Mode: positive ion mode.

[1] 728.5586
very strong [above 50% of base peak]: 339.289 [C21H39O3+]
strong [20-50%]: 340.290
medium [5-20%]: 86.104	109.105	121.102 [C9H13+]	123.118	125.000 [C2H6O4P+]	135.118	150.133	173.019	183.173	184.072	191.179 [C14H23+]	197.048	237.176	238.160 [C17H20N+]	253.188	263.237 [C18H31O+]	265.252 [C18H33O+]	278.255	279.277	300.160 [C18H22NO3+]	305.282	308.273	310.321	341.291	367.320 [C23H43O3+]	368.715	371.164	390.277	390.325	391.267	569.538	587.544	588.541	611.150
Interpretation: Ion formula C41H79NO7P+; adduct and structure open. Elutes at 406 s.

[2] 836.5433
very strong [above 50% of base peak]: 184.072	651.536
strong [20-50%]: 385.271	652.534	653.550 [C43H73O4+ (loss of C3H6NO6P)]	655.570
medium [5-20%]: 79.051	87.045 [C4H7O2+]	131.084	141.169	157.120	182.053	186.134	207.994	208.035	255.175 [C18H23O+]	266.271	267.999 [C10H7NO6P+]	299.145	336.998	342.303	366.154	453.068	472.187 [C22H33O9P+•]	497.249 [C22H42O10P+]	551.546	577.588	600.245	631.564 [C41H75O4+]	651.441 [C37H64O7P+ (loss of C9H15NO3)]	654.535	775.513	795.517 [C44H76O10P+ (loss of C2H3N)]	832.512	834.597	834.685
Interpretation: [M+H]+ of PS 40:6, C46H78NO10P (rule-based lipid annotation). Elutes at 561 s.

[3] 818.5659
very strong [above 50% of base peak]: 184.074 [C5H15NO4P+]
strong [20-50%]: 629.546 [C41H73O4+ (loss of C6H8NO4P)]	630.550	631.562
medium [5-20%]: 86.098	87.097	120.964	123.118	146.000 [C4H5NO3P+]	154.841	163.145	179.037	185.076	186.068	227.196	264.276	277.976	289.251	293.829	306.193	343.311	364.304 [C19H42NO5+]	377.298	480.333	493.214	632.550	653.578	653.662	677.555	678.543	681.576	756.541	775.531 [C45H76O8P+ (loss of C2H5N)]	814.569	816.487	816.607
Interpretation: Tentative composition C47H81NO8P+. Elutes at 572 s.

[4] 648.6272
very strong [above 50% of base peak]: 264.268 [C18H34N+]
strong [20-50%]: 265.273	282.280 [C18H36NO+]	646.545
medium [5-20%]: 95.086 [C7H11+]	150.141	227.190	234.228	241.129	251.893	252.271	266.283 [C18H36N+]	275.232	283.279	286.192	292.162	311.285	312.303	342.336 [C21H44NO2+]	348.305	349.263	444.389	457.716	506.332	507.550 [C35H71O+ (loss of C7H11NO2)]	517.395	546.650	557.345	562.623	590.515	609.332	613.631	630.637	631.646	645.483	646.417
Interpretation: Lipid: Cer 18:1;O2/24:1 (C42H81NO3, [M+H]+). Double-bond positions are not determined. Elutes at 585 s.

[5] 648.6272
very strong [above 50% of base peak]: 264.268 [C18H34N+]
strong [20-50%]: 265.271
medium [5-20%]: 252.267 [C17H34N+]	253.274	282.278 [C18H36NO+]	283.280	612.612	630.605	631.624
weak [below 5%]: 95.084	109.105	121.100	137.099	176.097	191.108	204.250	211.206	263.085	263.924	266.270	282.317	282.723	291.076	291.225	341.307	424.318	436.305	481.362	538.607	600.608	632.608	633.423	645.520
Interpretation: Lipid: Cer 18:1;O2/24:1 (C42H81NO3, [M+H]+). Elutes at 599 s.

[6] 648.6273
very strong [above 50% of base peak]: 264.267 [C18H34N+]
strong [20-50%]: 265.272
medium [5-20%]: 149.132 [C11H17+]	221.228	226.960	233.918	252.270	253.278	265.169	265.244	273.024	282.277	282.316 [C19H40N+]	284.306	331.330	335.184	337.342	349.044	366.379	378.362	395.368	477.007	503.327	512.997	548.735	555.512	562.623	563.425	613.309	630.619 [C42H80NO2+ (loss of H2O)]	631.617	645.493	645.640	646.424	646.476	646.940
Interpretation: Cer 18:1;O2/24:1, C42H81NO3, [M+H]+; ceramide by its class-specific fragments. Elutes at 646 s.

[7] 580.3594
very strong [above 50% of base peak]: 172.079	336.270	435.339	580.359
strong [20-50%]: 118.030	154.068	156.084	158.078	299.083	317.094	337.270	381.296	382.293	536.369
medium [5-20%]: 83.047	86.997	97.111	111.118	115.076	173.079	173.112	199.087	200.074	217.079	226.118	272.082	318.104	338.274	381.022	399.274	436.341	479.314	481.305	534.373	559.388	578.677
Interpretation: No annotation. Elutes at 611 s.

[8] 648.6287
very strong [above 50% of base peak]: 264.268 [C18H34N+]
strong [20-50%]: 265.273
medium [5-20%]: 252.270	253.272	282.281 [C18H36NO+]	282.315 [C19H40N+]	630.616 [C42H80NO2+ (loss of H2O)]	631.617	645.541	646.548
weak [below 5%]: 59.063	111.077	121.101	166.165	170.158	223.196	266.277	283.288	391.374	455.343	553.331	602.605	612.613	645.483
Interpretation: Lipid: Cer 18:1;O2/24:1 (C42H81NO3, [M+H]+). Double-bond positions are not determined. Elutes at 597 s.

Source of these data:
Organism: Mus musculus
Acquired on: maXis
Study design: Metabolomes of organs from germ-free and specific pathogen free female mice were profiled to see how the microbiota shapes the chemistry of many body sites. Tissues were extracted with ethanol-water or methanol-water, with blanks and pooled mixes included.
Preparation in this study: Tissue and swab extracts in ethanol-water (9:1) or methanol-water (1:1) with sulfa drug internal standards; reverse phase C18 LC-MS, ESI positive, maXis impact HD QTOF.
Genotype: specific pathogen free
Extract: ethanol-water (9:1)
Health: healthy
Method: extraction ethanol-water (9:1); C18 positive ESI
Sex: female
Study: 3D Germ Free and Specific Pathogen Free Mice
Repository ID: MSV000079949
